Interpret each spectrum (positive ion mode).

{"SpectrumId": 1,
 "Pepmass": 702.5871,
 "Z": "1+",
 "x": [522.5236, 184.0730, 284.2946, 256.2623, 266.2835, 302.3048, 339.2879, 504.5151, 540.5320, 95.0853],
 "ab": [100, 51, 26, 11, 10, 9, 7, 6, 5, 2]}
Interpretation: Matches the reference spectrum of HexCer 34:0;O2: C40H79NO8, ion [M+H]+. Sum composition; the individual chains are not resolved. (hexosylceramide). Retention time: 3281 s.
Annotated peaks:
- m/z 95.0853 C7H11+
- m/z 184.0730 C9H12O4+•
- m/z 256.2623 C16H34NO+
- m/z 266.2835 C18H36N+
- m/z 284.2946 C18H38NO+
- m/z 302.3048 C18H40NO2+
- m/z 504.5151 C34H66NO+ (C6H14O7 lost)
- m/z 522.5236 C34H68NO2+ (C6H12O6 lost)

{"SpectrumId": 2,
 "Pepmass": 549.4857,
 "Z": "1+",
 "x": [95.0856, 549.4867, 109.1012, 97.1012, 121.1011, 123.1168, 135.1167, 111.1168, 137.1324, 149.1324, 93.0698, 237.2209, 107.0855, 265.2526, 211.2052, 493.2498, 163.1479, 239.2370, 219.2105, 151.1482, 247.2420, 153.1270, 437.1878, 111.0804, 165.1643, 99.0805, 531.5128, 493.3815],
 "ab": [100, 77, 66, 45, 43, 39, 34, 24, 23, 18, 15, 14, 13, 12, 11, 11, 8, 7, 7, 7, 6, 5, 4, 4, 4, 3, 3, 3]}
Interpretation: Likely formula C35H66O5 ([M+H-H2O]+, ion C35H65O4+). Class: Glycerolipids. Estimated probability 0.92. Retention time: 3217 s.
Annotated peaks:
- m/z 93.0698 C7H9+
- m/z 95.0856 C7H11+
- m/z 97.1012 C7H13+
- m/z 107.0855 C8H11+
- m/z 109.1012 C8H13+
- m/z 111.1168 C8H15+
- m/z 121.1011 C9H13+
- m/z 123.1168 C9H15+
- m/z 135.1167 C10H15+
- m/z 137.1324 C10H17+
- m/z 149.1324 C11H17+
- m/z 151.1482 C11H19+
- m/z 153.1270 C10H17O+
- m/z 163.1479 C12H19+
- m/z 211.2052 C14H27O+
- m/z 219.2105 C16H27+
- m/z 237.2209 C16H29O+
- m/z 239.2370 C16H31O+
- m/z 247.2420 C18H31+
- m/z 265.2526 C18H33O+
- m/z 549.4867 precursor

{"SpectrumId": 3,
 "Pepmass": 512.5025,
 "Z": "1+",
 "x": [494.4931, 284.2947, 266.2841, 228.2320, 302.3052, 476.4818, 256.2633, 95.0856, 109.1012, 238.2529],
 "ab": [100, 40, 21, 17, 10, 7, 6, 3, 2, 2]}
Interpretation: C32H65NO3, seen as [M+H]+: Cer 32:0;O2. Retention time: 3279 s.
Annotated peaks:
- m/z 95.0856 C7H11+
- m/z 109.1012 C8H13+
- m/z 228.2320 C14H30NO+
- m/z 238.2529 C16H32N+
- m/z 256.2633 C16H34NO+
- m/z 266.2841 C18H36N+
- m/z 284.2947 C18H38NO+
- m/z 302.3052 C18H40NO2+
- m/z 476.4818 C32H62NO+ (2 H2O lost)
- m/z 494.4931 C32H64NO2+ (H2O lost)

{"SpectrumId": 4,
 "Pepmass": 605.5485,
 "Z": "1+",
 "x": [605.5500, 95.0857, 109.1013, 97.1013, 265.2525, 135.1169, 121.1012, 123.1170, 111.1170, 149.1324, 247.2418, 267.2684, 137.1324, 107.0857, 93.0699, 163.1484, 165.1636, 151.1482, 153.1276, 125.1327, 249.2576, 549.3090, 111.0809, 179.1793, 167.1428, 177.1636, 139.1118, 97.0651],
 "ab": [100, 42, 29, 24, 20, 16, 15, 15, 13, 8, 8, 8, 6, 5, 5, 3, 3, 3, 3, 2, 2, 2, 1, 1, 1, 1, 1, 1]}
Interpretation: Ion formula C39H73O4+; adduct and structure open. Class: Glycerolipids. Estimated probability 1.00. Retention time: 3269 s.
Annotated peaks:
- m/z 93.0699 C7H9+
- m/z 95.0857 C7H11+
- m/z 97.1013 C7H13+
- m/z 107.0857 C8H11+
- m/z 109.1013 C8H13+
- m/z 111.1170 C8H15+
- m/z 121.1012 C9H13+
- m/z 123.1170 C9H15+
- m/z 125.1327 C9H17+
- m/z 135.1169 C10H15+
- m/z 137.1324 C10H17+
- m/z 149.1324 C11H17+
- m/z 151.1482 C11H19+
- m/z 153.1276 C10H17O+
- m/z 163.1484 C12H19+
- m/z 165.1636 C12H21+
- m/z 247.2418 C18H31+
- m/z 249.2576 C18H33+
- m/z 265.2525 C18H33O+
- m/z 267.2684 C18H35O+
- m/z 605.5500 precursor

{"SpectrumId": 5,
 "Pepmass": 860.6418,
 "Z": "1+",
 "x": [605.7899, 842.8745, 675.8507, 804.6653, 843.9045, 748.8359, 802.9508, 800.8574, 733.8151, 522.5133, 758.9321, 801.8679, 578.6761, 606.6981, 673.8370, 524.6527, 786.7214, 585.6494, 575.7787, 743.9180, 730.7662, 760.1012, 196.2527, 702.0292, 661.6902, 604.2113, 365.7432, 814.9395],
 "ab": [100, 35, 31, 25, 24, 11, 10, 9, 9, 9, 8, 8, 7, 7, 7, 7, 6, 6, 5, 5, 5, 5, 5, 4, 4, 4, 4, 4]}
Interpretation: No confident match or formula. Retention time: 3245 s.

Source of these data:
Sample origin: Homo sapiens
Instrument: LTQ Orbitrap Velos
Study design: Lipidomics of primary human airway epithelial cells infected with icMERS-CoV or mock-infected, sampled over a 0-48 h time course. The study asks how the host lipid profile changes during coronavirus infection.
Material: primary human airway epithelial cells
Treatment: mock infection
Time: 12 h
Method: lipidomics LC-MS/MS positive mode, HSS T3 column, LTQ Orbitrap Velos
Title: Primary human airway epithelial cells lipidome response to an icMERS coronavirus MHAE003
